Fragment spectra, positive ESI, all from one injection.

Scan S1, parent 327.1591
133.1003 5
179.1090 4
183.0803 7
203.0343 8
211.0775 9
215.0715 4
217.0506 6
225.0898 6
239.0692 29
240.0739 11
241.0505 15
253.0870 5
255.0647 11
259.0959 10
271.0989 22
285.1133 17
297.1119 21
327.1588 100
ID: Likely formula C20H22O4 ([M+H]+, ion C20H23O4+). Confidence 0.97. Eluted at 165 s.
Peaks: 327.1588 = precursor | 297.1119 = C18H17O4+ (loss of C2H6) | 259.0959 = C15H15O4+ (loss of C5H8) | 255.0647 = C15H11O4+ (loss of C5H12) | 239.0692 = C15H11O3+ (loss of C5H12O) | 225.0898 = C15H13O2+ | 203.0343 = C11H7O4+ | 183.0803 = C13H11O+ | 133.1003 = C10H13+
Structure candidates for C20H22O4 [M+H]+, most likely first: Dentatin, C=CC(C)(C)c1c2c(c(OC)c3ccc(=O)oc13)C=CC(C)(C)O2 29% | C=CC(C)(C)c1c(OC)c2c(c3ccc(=O)oc13)OC(C)(C)C=C2 17% | something else 54%

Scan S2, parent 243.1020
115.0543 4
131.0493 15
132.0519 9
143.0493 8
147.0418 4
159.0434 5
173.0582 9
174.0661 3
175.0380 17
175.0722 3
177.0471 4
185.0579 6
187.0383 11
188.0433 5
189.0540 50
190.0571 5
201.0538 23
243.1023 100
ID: Ion formula C15H15O3+; adduct and structure open. Confidence 1.00. Eluted at 166 s.
Peaks: 243.1023 = precursor | 201.0538 = C12H9O3+ (loss of C3H6) | 189.0540 = C11H9O3+ (loss of C4H6) | 187.0383 = C11H7O3+ (loss of C4H8) | 175.0380 = C10H7O3+ (loss of C5H8) | 159.0434 = C10H7O2+ (loss of C5H8O) | 143.0493 = C10H7O+ | 131.0493 = C9H7O+ | 115.0543 = C9H7+

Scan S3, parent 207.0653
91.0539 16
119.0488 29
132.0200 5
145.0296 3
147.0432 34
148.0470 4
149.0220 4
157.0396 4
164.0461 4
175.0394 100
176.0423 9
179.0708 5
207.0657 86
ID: Ion formula C11H11O4+; adduct and structure open. Confidence 1.00. Eluted at 167 s.
Peaks: 207.0657 = precursor | 179.0708 = C10H11O3+ (loss of CO) | 175.0394 = C10H7O3+ (loss of CH4O) | 147.0432 = C9H7O2+ (loss of C2H4O2) | 119.0488 = C8H7O+ (loss of C3H4O3) | 91.0539 = C7H7+

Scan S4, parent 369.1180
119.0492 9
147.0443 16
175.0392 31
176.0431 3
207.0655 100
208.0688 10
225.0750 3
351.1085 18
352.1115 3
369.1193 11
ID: Ion formula C17H21O9+; adduct and structure open. Class: Cinnamic acids and derivatives. Confidence 1.00. Eluted at 167 s.
Peaks: 369.1193 = precursor | 351.1085 = C17H19O8+ (loss of H2O) | 207.0655 = C11H11O4+ | 175.0392 = C10H7O3+ | 147.0443 = C9H7O2+ | 119.0492 = C8H7O+

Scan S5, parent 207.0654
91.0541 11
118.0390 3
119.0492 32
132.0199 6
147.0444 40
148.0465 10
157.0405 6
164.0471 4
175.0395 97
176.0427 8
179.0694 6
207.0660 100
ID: Ion formula C11H11O4+; adduct and structure open. Confidence 1.00. Eluted at 168 s.
Peaks: 207.0660 = precursor | 179.0694 = C10H11O3+ (loss of CO) | 175.0395 = C10H7O3+ (loss of CH4O) | 147.0444 = C9H7O2+ (loss of C2H4O2) | 119.0492 = C8H7O+ (loss of C3H4O3) | 91.0541 = C7H7+

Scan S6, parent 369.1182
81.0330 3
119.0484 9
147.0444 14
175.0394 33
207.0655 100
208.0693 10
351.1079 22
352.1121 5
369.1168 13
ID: Ion formula C17H21O9+; adduct and structure open. Confidence 1.00. Eluted at 168 s.
Peaks: 369.1168 = precursor | 351.1079 = C17H19O8+ (loss of H2O) | 207.0655 = C11H11O4+ | 175.0394 = C10H7O3+ | 147.0444 = C9H7O2+ | 119.0484 = C8H7O+

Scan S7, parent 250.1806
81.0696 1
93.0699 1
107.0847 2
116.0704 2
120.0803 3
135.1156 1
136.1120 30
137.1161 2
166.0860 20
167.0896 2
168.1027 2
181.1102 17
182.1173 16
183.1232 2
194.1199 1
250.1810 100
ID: Likely formula C15H23NO2 ([M+H]+, ion C15H24NO2+). Confidence 0.97. Eluted at 169 s.
Peaks: 250.1810 = precursor | 182.1173 = C10H16NO2+ (loss of C5H8) | 181.1102 = C10H15NO2+• | 168.1027 = C9H14NO2+ (loss of C6H10) | 166.0860 = C9H12NO2+ (loss of C6H12) | 136.1120 = C9H14N+ | 120.0803 = C8H10N+ | 116.0704 = C5H10NO2+ | 107.0847 = C8H11+

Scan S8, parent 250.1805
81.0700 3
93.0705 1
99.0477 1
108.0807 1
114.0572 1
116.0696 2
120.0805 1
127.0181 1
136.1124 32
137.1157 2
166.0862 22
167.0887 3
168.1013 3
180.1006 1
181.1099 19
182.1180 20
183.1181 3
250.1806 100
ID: Likely formula C15H23NO2 ([M+H]+, ion C15H24NO2+). Class: Carboxylic acids and derivatives. Confidence 0.96. Eluted at 172 s.
Peaks: 250.1806 = precursor | 182.1180 = C10H16NO2+ (loss of C5H8) | 181.1099 = C10H15NO2+• | 168.1013 = C9H14NO2+ (loss of C6H10) | 166.0862 = C9H12NO2+ (loss of C6H12) | 136.1124 = C9H14N+ | 116.0696 = C5H10NO2+ | 81.0700 = C6H9+

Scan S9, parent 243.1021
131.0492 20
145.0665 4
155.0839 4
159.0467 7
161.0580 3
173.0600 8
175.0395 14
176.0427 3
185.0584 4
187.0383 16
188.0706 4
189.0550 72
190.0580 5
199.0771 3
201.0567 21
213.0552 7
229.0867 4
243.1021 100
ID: Ion formula C15H15O3+; adduct and structure open. Class: Coumarins and derivatives. Confidence 1.00. Eluted at 176 s.
Peaks: 243.1021 = precursor | 229.0867 = C14H13O3+ (loss of CH2) | 213.0552 = C13H9O3+ (loss of C2H6) | 189.0550 = C11H9O3+ (loss of C4H6) | 187.0383 = C11H7O3+ (loss of C4H8) | 175.0395 = C10H7O3+ (loss of C5H8) | 173.0600 = C11H9O2+ (loss of C4H6O) | 131.0492 = C9H7O+

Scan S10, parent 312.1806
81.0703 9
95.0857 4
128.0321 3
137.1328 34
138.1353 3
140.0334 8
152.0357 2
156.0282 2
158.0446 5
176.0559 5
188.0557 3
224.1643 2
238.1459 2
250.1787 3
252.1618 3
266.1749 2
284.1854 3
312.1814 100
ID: Likely formula C16H25NO5 ([M+H]+, ion C16H26NO5+). Confidence 0.75. Eluted at 179 s.
Peaks: 312.1814 = precursor | 284.1854 = C15H26NO4+ (loss of CO) | 266.1749 = C15H24NO3+ (loss of CH2O2) | 250.1787 = C15H24NO2+ (loss of CH2O3) | 224.1643 = C13H22NO2+ (loss of C3H4O3) | 188.0557 = C7H10NO5+ | 176.0559 = C6H10NO5+ | 158.0446 = C6H8NO4+ | 156.0282 = C6H6NO4+ | 140.0334 = C6H6NO3+ | 137.1328 = C10H17+ | 95.0857 = C7H11+ | 81.0703 = C6H9+

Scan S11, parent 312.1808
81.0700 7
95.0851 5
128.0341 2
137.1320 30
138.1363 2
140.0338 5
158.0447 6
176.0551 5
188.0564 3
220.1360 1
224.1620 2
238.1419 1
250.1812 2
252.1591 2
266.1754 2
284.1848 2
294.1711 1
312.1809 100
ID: Likely formula C16H25NO5 ([M+H]+, ion C16H26NO5+). Confidence 0.75. Eluted at 180 s.
Peaks: 312.1809 = precursor | 284.1848 = C15H26NO4+ (loss of CO) | 266.1754 = C15H24NO3+ (loss of CH2O2) | 252.1591 = C14H22NO3+ (loss of C2H4O2) | 176.0551 = C6H10NO5+ | 158.0447 = C6H8NO4+ | 140.0338 = C6H6NO3+ | 137.1320 = C10H17+ | 128.0341 = C5H6NO3+ | 95.0851 = C7H11+ | 81.0700 = C6H9+

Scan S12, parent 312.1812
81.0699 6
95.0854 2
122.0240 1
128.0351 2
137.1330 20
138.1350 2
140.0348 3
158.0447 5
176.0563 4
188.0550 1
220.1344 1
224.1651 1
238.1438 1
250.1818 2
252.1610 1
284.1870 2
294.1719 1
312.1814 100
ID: Likely formula C16H25NO5 ([M+H]+, ion C16H26NO5+). Confidence 0.74. Eluted at 182 s.
Peaks: 312.1814 = precursor | 238.1438 = C13H20NO3+ (loss of C3H6O2) | 224.1651 = C13H22NO2+ (loss of C3H4O3) | 188.0550 = C7H10NO5+ | 158.0447 = C6H8NO4+ | 140.0348 = C6H6NO3+ | 137.1330 = C10H17+ | 128.0351 = C5H6NO3+ | 122.0240 = C6H4NO2+ | 95.0854 = C7H11+ | 81.0699 = C6H9+

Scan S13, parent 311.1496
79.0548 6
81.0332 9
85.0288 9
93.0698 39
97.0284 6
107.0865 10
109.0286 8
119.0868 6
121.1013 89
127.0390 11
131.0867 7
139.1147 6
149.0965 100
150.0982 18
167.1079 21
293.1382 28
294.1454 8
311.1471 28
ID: Ion formula C16H23O6+; adduct and structure open. Confidence 1.00. Eluted at 187 s.
Peaks: 311.1471 = precursor | 293.1382 = C16H21O5+ (loss of H2O) | 149.0965 = C10H13O+ | 127.0390 = C6H7O3+ | 121.1013 = C9H13+ | 109.0286 = C6H5O2+ | 97.0284 = C5H5O2+ | 93.0698 = C7H9+ | 85.0288 = C4H5O2+ | 81.0332 = C5H5O+ | 79.0548 = C6H7+

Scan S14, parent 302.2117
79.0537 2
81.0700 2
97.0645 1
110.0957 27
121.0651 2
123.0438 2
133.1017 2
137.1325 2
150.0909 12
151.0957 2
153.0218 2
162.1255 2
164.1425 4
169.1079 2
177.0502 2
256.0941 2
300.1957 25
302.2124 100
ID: Ion formula C19H28NO2+; adduct and structure open. Confidence 0.92. Eluted at 188 s.
Peaks: 302.2124 = precursor | 164.1425 = C11H18N+ | 150.0909 = C9H12NO+ | 137.1325 = C10H17+ | 133.1017 = C10H13+ | 123.0438 = C7H7O2+ | 121.0651 = C8H9O+ | 110.0957 = C7H12N+ | 97.0645 = C6H9O+ | 81.0700 = C6H9+ | 79.0537 = C6H7+

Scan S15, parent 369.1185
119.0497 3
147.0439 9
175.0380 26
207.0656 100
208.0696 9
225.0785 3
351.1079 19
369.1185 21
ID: Ion formula C17H21O9+; adduct and structure open. Class: Cinnamic acids and derivatives. Confidence 1.00. Eluted at 197 s.
Peaks: 369.1185 = precursor | 351.1079 = C17H19O8+ (loss of H2O) | 207.0656 = C11H11O4+ | 175.0380 = C10H7O3+ | 147.0439 = C9H7O2+

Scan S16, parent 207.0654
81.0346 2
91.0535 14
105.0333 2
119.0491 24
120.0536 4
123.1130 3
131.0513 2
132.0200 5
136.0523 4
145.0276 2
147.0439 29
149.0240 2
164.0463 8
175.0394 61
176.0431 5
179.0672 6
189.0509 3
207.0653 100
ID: Ion formula C11H11O4+; adduct and structure open. Class: Cinnamic acids and derivatives. Possibly formed in the source. Confidence 1.00. Eluted at 198 s.
Peaks: 207.0653 = precursor | 175.0394 = C10H7O3+ (loss of CH4O) | 164.0463 = C9H8O3+• | 147.0439 = C9H7O2+ (loss of C2H4O2) | 145.0276 = C9H5O2+ (loss of C2H6O2) | 119.0491 = C8H7O+ (loss of C3H4O3) | 91.0535 = C7H7+

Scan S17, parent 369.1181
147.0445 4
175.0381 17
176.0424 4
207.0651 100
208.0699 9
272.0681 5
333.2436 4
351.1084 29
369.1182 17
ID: Ion formula C17H21O9+; adduct and structure open. Class: Cinnamic acids and derivatives. Confidence 1.00. Eluted at 199 s.
Peaks: 369.1182 = precursor | 351.1084 = C17H19O8+ (loss of H2O) | 207.0651 = C11H11O4+ | 175.0381 = C10H7O3+ | 147.0445 = C9H7O2+

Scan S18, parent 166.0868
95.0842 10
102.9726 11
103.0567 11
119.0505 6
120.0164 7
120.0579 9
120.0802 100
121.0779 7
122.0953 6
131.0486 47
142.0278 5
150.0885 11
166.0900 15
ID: Likely formula C9H11NO2 ([M+H]+, ion C9H12NO2+). Confidence 0.94. Eluted at 204 s.
Peaks: 131.0486 = C9H7O+ (loss of H2O + NH3) | 120.0802 = C8H10N+ (loss of CH2O2)
Structure candidates, most likely first: Phenylalanine, NC(Cc1ccccc1)C(=O)O as [M+H]+ 25% | Cinnamic acid, O=C(O)C=Cc1ccccc1 as [M+NH4]+ 9% | something else 66%

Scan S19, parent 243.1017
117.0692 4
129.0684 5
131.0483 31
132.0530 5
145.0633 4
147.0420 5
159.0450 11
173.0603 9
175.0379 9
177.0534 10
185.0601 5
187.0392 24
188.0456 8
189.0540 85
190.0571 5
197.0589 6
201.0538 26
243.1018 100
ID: Ion formula C15H15O3+; adduct and structure open. Confidence 1.00. Eluted at 215 s.
Peaks: 243.1018 = precursor | 201.0538 = C12H9O3+ (loss of C3H6) | 197.0589 = C13H9O2+ (loss of C2H6O) | 189.0540 = C11H9O3+ (loss of C4H6) | 187.0392 = C11H7O3+ (loss of C4H8) | 185.0601 = C12H9O2+ (loss of C3H6O) | 175.0379 = C10H7O3+ (loss of C5H8) | 173.0603 = C11H9O2+ (loss of C4H6O) | 131.0483 = C9H7O+ | 117.0692 = C9H9+

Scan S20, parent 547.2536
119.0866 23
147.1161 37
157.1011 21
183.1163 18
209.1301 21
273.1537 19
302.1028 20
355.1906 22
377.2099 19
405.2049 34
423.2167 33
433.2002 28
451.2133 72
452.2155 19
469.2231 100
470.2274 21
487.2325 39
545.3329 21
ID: Ion formula C29H39O10+; adduct and structure open. Confidence 0.99. Eluted at 217 s.
Peaks: 487.2325 = C27H35O8+ (loss of C2H4O2) | 469.2231 = C27H33O7+ (loss of C2H6O3) | 433.2002 = C27H29O5+ | 423.2167 = C26H31O5+ | 405.2049 = C26H29O4+ | 377.2099 = C25H29O3+ | 355.1906 = C22H27O4+ | 183.1163 = C14H15+ | 157.1011 = C12H13+ | 147.1161 = C11H15+

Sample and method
Sample origin: Citrus sinensis
Mass spectrometer: maXis 4G
Preparation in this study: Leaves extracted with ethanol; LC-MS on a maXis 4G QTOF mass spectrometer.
Sample metadata: extract: ethanol; material: leaf; method: maXis 4G LC-MS
Data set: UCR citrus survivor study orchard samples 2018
